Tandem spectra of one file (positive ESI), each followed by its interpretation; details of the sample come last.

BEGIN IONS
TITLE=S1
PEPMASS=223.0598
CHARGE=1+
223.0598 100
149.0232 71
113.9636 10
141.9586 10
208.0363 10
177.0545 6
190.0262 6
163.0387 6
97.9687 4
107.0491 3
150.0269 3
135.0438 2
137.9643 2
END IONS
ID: Ion formula C11H11O5+; adduct and structure open. Observed at 526 s.
Peak assignments: 107.0491 C7H7O+ | 149.0232 C8H5O3+ loss of C3H6O2 | 163.0387 C9H7O3+ loss of C2H4O2 | 177.0545 C10H9O3+ loss of CH2O2 | 208.0363 C10H8O5+• | 223.0598 C11H11O5+ (precursor)

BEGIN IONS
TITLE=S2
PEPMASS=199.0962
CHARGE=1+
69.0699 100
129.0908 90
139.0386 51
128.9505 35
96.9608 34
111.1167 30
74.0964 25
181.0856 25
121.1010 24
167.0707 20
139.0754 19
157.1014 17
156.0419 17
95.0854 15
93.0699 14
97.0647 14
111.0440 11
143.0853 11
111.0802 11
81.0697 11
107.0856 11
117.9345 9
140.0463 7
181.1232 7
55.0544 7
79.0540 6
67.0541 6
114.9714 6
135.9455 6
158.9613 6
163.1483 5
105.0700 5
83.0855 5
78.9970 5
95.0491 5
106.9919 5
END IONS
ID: Likely formula C10H14O4 ([M+H]+, ion C10H15O4+). Observed at 527 s.
Peak assignments: 55.0544 C4H7+ | 67.0541 C5H7+ | 69.0699 C5H9+ | 79.0540 C6H7+ | 81.0697 C6H9+ | 83.0855 C6H11+ | 93.0699 C7H9+ | 95.0491 C6H7O+ | 95.0854 C7H11+ | 97.0647 C6H9O+ | 105.0700 C8H9+ loss of C2H6O4 | 107.0856 C8H11+ loss of C2H4O4 | 111.0440 C6H7O2+ loss of C4H8O2 | 111.0802 C7H11O+ loss of C3H4O3 | 111.1167 C8H15+ loss of C2O4 | 121.1010 C9H13+ loss of CH2O4 | 129.0908 C7H13O2+ loss of C3H2O2 | 139.0386 C7H7O3+ loss of C3H8O | 139.0754 C8H11O2+ loss of C2H4O2 | 156.0419 C7H8O4+• | 167.0707 C9H11O3+ loss of CH4O | 181.0856 C10H13O3+ loss of H2O

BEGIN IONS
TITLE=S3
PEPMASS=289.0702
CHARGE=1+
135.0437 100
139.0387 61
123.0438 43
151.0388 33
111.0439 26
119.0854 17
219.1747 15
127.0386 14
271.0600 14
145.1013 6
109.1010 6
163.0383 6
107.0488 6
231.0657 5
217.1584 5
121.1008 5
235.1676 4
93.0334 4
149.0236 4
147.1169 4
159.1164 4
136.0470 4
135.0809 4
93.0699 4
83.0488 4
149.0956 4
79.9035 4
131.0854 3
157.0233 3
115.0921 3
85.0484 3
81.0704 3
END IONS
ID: Likely formula C15H12O6 ([M+H]+, ion C15H13O6+). Observed at 527 s.
Peak assignments: 93.0334 C6H5O+ | 107.0488 C7H7O+ | 111.0439 C6H7O2+ | 123.0438 C7H7O2+ | 127.0386 C6H7O3+ | 135.0437 C8H7O2+ | 139.0387 C7H7O3+ | 149.0236 C8H5O3+ | 151.0388 C8H7O3+ | 163.0383 C9H7O3+ | 231.0657 C13H11O4+ loss of C2H2O2 | 271.0600 C15H11O5+ loss of H2O
Structure candidates for C15H12O6 [M+H]+, most likely first: 2-(3,4-dihydroxyphenyl)-2H-chromene-3,5,7-triol, OC1=Cc2c(O)cc(O)cc2OC1c1ccc(O)c(O)c1: 12% | Oc1ccc2c(c1)OC1c3c(O)cc(O)cc3OC2C1O: 6% | 2-(2,6-dihydroxyphenyl)-5,7-dihydroxy-4H-chromen-3-one, O=C1Cc2c(O)cc(O)cc2OC1c1c(O)cccc1O: 5% | none of these: 77%

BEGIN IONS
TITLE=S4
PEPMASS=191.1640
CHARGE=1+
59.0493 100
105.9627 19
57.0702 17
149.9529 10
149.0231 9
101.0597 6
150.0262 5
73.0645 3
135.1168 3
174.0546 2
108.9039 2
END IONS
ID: Likely formula C10H22O3 ([M+H]+, ion C10H23O3+). Likely class: Organooxygen compounds. Observed at 527 s.
Peak assignments: 57.0702 C4H9+ | 59.0493 C3H7O+ | 101.0597 C5H9O2+ loss of C5H14O
Structure candidates for C10H22O3 [M+H]+, most likely first: 1-(1-butoxypropan-2-yloxy)propan-2-ol, CCCCOCC(C)OCC(C)O: 20% | 2-(2-butoxypropoxy)propan-1-ol, CCCCOC(C)COC(C)CO: 4% | none of these: 76%

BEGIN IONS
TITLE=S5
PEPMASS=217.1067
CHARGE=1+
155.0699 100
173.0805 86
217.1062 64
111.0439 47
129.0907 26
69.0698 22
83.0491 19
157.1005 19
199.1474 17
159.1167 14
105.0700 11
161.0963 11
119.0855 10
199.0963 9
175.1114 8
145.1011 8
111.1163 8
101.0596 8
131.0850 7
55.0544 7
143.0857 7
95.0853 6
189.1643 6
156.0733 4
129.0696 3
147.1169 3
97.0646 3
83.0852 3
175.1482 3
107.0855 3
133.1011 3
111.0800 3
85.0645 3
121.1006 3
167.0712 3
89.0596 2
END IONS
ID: Ion formula C10H17O5+; adduct and structure open. Observed at 528 s.
Peak assignments: 55.0544 C4H7+ | 69.0698 C5H9+ | 83.0491 C5H7O+ | 95.0853 C7H11+ | 101.0596 C5H9O2+ | 105.0700 C8H9+ | 111.0439 C6H7O2+ | 111.1163 C8H15+ | 119.0855 C9H11+ loss of CH6O5 | 129.0907 C7H13O2+ loss of C3H4O3 | 155.0699 C8H11O3+ loss of C2H6O2 | 173.0805 C8H13O4+ loss of C2H4O | 199.0963 C10H15O4+ loss of H2O | 217.1062 C10H17O5+ (precursor)

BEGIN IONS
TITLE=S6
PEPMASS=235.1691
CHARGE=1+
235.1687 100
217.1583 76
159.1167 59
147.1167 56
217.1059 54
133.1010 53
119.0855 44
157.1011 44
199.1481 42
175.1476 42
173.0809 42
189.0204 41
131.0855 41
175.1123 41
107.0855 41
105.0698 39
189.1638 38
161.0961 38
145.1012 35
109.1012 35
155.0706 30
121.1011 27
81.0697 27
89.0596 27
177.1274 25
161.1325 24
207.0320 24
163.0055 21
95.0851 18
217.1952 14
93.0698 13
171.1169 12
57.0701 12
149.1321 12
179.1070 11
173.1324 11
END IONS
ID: Ion formula C15H23O2+; adduct and structure open. Observed at 528 s.
Peak assignments: 57.0701 C4H9+ | 81.0697 C6H9+ | 93.0698 C7H9+ | 95.0851 C7H11+ | 105.0698 C8H9+ | 107.0855 C8H11+ | 109.1012 C8H13+ | 119.0855 C9H11+ | 121.1011 C9H13+ | 131.0855 C10H11+ | 133.1010 C10H13+ | 145.1012 C11H13+ loss of C4H10O2 | 147.1167 C11H15+ loss of C4H8O2 | 149.1321 C11H17+ loss of C4H6O2 | 157.1011 C12H13+ loss of C3H10O2 | 159.1167 C12H15+ loss of C3H8O2 | 161.0961 C11H13O+ loss of C4H10O | 161.1325 C12H17+ loss of C3H6O2 | 171.1169 C13H15+ loss of C2H8O2 | 173.1324 C13H17+ loss of C2H6O2 | 175.1123 C12H15O+ loss of C3H8O | 175.1476 C13H19+ loss of C2H4O2 | 177.1274 C12H17O+ loss of C3H6O | 179.1070 C11H15O2+ loss of C4H8 | 189.1638 C14H21+ loss of CH2O2 | 199.1481 C15H19+ loss of 2 H2O | 217.1583 C15H21O+ loss of H2O | 235.1687 C15H23O2+ (precursor)

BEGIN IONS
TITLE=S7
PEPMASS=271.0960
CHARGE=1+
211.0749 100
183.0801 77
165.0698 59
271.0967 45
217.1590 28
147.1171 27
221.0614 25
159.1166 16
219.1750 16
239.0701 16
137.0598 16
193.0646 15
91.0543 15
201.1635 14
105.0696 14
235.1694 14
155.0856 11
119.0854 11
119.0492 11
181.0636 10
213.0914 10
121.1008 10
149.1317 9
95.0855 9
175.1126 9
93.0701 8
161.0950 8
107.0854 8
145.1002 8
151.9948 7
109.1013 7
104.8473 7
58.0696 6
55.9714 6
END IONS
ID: Ion formula C16H15O4+; adduct and structure open. Observed at 530 s.
Peak assignments: 91.0543 C7H7+ | 93.0701 C7H9+ | 105.0696 C8H9+ | 107.0854 C8H11+ | 119.0492 C8H7O+ | 119.0854 C9H11+ | 137.0598 C8H9O2+ | 155.0856 C12H11+ | 165.0698 C13H9+ | 181.0636 C13H9O+ loss of C3H6O3 | 183.0801 C13H11O+ loss of C3H4O3 | 193.0646 C14H9O+ loss of C2H6O3 | 211.0749 C14H11O2+ loss of C2H4O2 | 213.0914 C14H13O2+ loss of C2H2O2 | 239.0701 C15H11O3+ loss of CH4O | 271.0967 C16H15O4+ (precursor)

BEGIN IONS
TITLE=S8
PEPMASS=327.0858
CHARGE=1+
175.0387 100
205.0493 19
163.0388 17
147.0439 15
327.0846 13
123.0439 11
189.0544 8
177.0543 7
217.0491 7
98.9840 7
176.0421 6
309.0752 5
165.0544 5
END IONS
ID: Ion formula C18H15O6+; adduct and structure open. Likely class: Flavonoids. Observed at 531 s.
Peak assignments: 123.0439 C7H7O2+ | 147.0439 C9H7O2+ | 163.0388 C9H7O3+ | 165.0544 C9H9O3+ | 175.0387 C10H7O3+ | 177.0543 C10H9O3+ | 189.0544 C11H9O3+ | 205.0493 C11H9O4+ | 217.0491 C12H9O4+ | 309.0752 C18H13O5+ loss of H2O | 327.0846 C18H15O6+ (precursor)

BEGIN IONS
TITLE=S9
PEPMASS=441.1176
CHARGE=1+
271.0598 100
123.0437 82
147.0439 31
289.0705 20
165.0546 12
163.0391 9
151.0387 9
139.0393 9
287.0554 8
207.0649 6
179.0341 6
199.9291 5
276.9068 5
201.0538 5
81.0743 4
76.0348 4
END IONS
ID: Likely formula C23H20O9 ([M+H]+, ion C23H21O9+). Observed at 532 s.
Peak assignments: 123.0437 C7H7O2+ | 139.0393 C7H7O3+ | 147.0439 C9H7O2+ | 151.0387 C8H7O3+ | 163.0391 C9H7O3+ | 165.0546 C9H9O3+ | 179.0341 C9H7O4+ | 201.0538 C12H9O3+ | 207.0649 C11H11O4+ | 271.0598 C15H11O5+ | 287.0554 C15H11O6+ | 289.0705 C15H13O6+

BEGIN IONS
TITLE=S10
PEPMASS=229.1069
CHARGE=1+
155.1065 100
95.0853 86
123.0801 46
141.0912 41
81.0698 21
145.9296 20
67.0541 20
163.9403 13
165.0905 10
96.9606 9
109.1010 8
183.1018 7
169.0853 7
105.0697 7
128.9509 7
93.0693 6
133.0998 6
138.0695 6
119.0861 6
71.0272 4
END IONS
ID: Likely formula C11H16O5 ([M+H]+, ion C11H17O5+). Observed at 537 s.
Peak assignments: 67.0541 C5H7+ | 81.0698 C6H9+ | 93.0693 C7H9+ | 95.0853 C7H11+ | 105.0697 C8H9+ | 109.1010 C8H13+ | 119.0861 C9H11+ | 123.0801 C8H11O+ | 141.0912 C8H13O2+ loss of C3H4O3 | 155.1065 C9H15O2+ loss of C2H2O3 | 165.0905 C10H13O2+ loss of CH2O2 + H2O | 169.0853 C9H13O3+ loss of C2H4O2 | 183.1018 C10H15O3+ loss of CH2O2

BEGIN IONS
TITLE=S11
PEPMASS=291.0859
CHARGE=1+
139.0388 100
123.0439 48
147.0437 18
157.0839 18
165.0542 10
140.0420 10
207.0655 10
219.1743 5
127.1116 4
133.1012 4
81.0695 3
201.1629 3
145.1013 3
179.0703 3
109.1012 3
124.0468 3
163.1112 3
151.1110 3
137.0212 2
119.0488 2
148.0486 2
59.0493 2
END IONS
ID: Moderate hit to epicatechin, Oc1cc(O)c2c(c1)OC(c1ccc(O)c(O)c1)C(O)C2; C15H14O6 as [M+H]+. The formula is firmer than the structure. Could also be 3`,4,4`,5,7-Pentahydroxyflavan (Oc1cc(O)c2c(c1)OC(c1ccc(O)c(O)c1)CC2O). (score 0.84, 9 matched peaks). Observed at 537 s.
Peak assignments: 119.0488 C8H7O+ | 123.0439 C7H7O2+ | 139.0388 C7H7O3+ | 147.0437 C9H7O2+ | 165.0542 C9H9O3+ | 179.0703 C10H11O3+ | 207.0655 C11H11O4+ loss of C4H4O2

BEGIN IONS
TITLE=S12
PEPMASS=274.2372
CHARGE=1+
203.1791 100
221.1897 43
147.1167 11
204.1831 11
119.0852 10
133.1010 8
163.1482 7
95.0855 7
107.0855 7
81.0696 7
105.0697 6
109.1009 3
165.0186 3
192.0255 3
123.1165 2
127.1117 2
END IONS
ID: Likely formula C15H28O3 ([M+NH4]+, ion C15H32NO3+). Observed at 539 s.
Peak assignments: 81.0696 C6H9+ | 95.0855 C7H11+ | 105.0697 C8H9+ | 107.0855 C8H11+ | 119.0852 C9H11+ | 133.1010 C10H13+ | 147.1167 C11H15+ | 163.1482 C12H19+ | 203.1791 C15H23+ loss of H9NO3 | 221.1897 C15H25O+ loss of 2 H2O + NH3

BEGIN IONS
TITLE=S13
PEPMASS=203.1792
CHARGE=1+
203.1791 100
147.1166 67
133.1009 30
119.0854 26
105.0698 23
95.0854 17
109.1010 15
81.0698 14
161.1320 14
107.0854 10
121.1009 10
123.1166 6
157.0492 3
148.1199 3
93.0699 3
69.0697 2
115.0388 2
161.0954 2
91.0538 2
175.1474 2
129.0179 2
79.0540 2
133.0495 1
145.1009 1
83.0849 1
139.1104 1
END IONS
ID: Ion formula C15H23+; adduct and structure open. Observed at 539 s.
Peak assignments: 81.0698 C6H9+ | 95.0854 C7H11+ | 105.0698 C8H9+ loss of C7H14 | 107.0854 C8H11+ loss of C7H12 | 109.1010 C8H13+ loss of C7H10 | 119.0854 C9H11+ loss of C6H12 | 121.1009 C9H13+ loss of C6H10 | 123.1166 C9H15+ loss of C6H8 | 133.1009 C10H13+ loss of C5H10 | 147.1166 C11H15+ loss of C4H8 | 161.1320 C12H17+ loss of C3H6 | 203.1791 C15H23+ (precursor)

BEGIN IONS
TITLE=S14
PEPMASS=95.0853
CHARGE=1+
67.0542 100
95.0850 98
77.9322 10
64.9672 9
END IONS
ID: Ion formula C7H11+; adduct and structure open. Observed at 540 s.
Peak assignments: 67.0542 C5H7+ loss of C2H4 | 95.0850 C7H11+ (precursor)

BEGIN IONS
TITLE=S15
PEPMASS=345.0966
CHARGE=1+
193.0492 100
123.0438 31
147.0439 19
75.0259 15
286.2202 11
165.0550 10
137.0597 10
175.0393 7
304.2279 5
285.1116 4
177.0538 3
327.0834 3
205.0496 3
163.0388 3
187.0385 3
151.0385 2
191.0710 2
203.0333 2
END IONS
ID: Likely formula C18H16O7 ([M+H]+, ion C18H17O7+). Observed at 543 s.
Peak assignments: 123.0438 C7H7O2+ | 137.0597 C8H9O2+ | 147.0439 C9H7O2+ | 165.0550 C9H9O3+ | 175.0393 C10H7O3+ | 193.0492 C10H9O4+

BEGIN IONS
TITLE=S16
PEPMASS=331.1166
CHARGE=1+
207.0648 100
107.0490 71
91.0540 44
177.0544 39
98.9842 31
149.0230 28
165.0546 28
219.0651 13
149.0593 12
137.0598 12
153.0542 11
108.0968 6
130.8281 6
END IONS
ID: Likely formula C18H18O6 ([M+H]+, ion C18H19O6+). Observed at 543 s.
Peak assignments: 91.0540 C7H7+ | 107.0490 C7H7O+ | 137.0598 C8H9O2+ | 149.0230 C8H5O3+ | 149.0593 C9H9O2+ | 153.0542 C8H9O3+ | 165.0546 C9H9O3+ | 177.0544 C10H9O3+ | 207.0648 C11H11O4+ | 219.0651 C12H11O4+

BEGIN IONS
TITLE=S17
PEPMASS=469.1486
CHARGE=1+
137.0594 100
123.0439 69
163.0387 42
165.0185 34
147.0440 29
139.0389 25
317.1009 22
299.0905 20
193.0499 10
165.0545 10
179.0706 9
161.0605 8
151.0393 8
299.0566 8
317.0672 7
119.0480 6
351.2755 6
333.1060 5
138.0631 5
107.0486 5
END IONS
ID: Likely formula C25H24O9 ([M+H]+, ion C25H25O9+). Likely class: Flavonoids. Observed at 548 s.
Peak assignments: 107.0486 C7H7O+ | 119.0480 C8H7O+ | 123.0439 C7H7O2+ | 137.0594 C8H9O2+ | 139.0389 C7H7O3+ | 147.0440 C9H7O2+ | 151.0393 C8H7O3+ | 163.0387 C9H7O3+ | 165.0185 C8H5O4+ | 165.0545 C9H9O3+ | 179.0706 C10H11O3+ | 193.0499 C10H9O4+ | 299.0905 C17H15O5+ | 317.1009 C17H17O6+

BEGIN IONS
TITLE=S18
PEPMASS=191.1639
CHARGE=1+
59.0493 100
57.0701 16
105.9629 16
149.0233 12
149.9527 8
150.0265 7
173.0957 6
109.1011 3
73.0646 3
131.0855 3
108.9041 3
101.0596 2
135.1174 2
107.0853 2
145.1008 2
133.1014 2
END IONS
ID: Likely formula C10H22O3 ([M+H]+, ion C10H23O3+). Likely class: Organooxygen compounds. Observed at 549 s.
Peak assignments: 57.0701 C4H9+ | 59.0493 C3H7O+
Structure candidates for C10H22O3 [M+H]+, most likely first: 1-(1-butoxypropan-2-yloxy)propan-2-ol, CCCCOCC(C)OCC(C)O: 20% | 2-(2-butoxypropoxy)propan-1-ol, CCCCOC(C)COC(C)CO: 4% | none of these: 76%

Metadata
Listed for the study as a whole: Aspergillaceae sp., Meruliaceae sp.
Mass spectrometer: Q Exactive Plus
Sample: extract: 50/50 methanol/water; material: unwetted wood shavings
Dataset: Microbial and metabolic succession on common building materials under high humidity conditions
Tags: metabolomics, built environment, wood
